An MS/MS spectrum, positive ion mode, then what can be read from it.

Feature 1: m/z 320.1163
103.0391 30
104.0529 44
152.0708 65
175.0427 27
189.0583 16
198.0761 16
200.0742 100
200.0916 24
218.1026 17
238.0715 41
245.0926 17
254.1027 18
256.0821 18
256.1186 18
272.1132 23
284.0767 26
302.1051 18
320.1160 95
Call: Ion formula probably C13H22NO6S+. This ion alone may not settle the call. Eluted at 1.9 min.
Peak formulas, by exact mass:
- m/z 320.1160 C13H22NO6S+ (precursor)
- m/z 302.1051 C13H20NO5S+ (H2O lost)
- m/z 272.1132 C12H18NO6+ (CH4S lost)
- m/z 256.1186 C12H18NO5+ (CH4OS lost)
- m/z 256.0821 C11H14NO6+ (C2H8S lost)
- m/z 254.1027 C12H16NO5+ (CH6OS lost)
- m/z 238.0715 C11H12NO5+ (C2H10OS lost)
- m/z 218.1026 C9H16NO5+ (C4H6OS lost)
- m/z 200.0916 C9H14NO4+ (C4H8O2S lost)
- m/z 200.0742 C9H14NO2S+ (C4H8O4 lost)
- m/z 198.0761 C9H12NO4+ (C4H10O2S lost)
- m/z 189.0583 C8H13O3S+ (C5H9NO3 lost)
- m/z 175.0427 C7H11O3S+ (C6H11NO3 lost)
- m/z 152.0708 C8H10NO2+ (C5H12O4S lost)
- m/z 104.0529 C4H10NS+
- m/z 103.0391 C4H7O3+

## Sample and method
Source: Novosphingobium sp. CF614
Instrument: Q Exactive
This injection: medium: R2A; method: C18 reverse phase, positive mode, Q Exactive; strain: Novosphingobium sp. CF614; extract: methanol-water (1:1); material: culture supernatant
Project: Populus trees 153 microbial isolates
Tags: Populus tree, Plant-microbiome
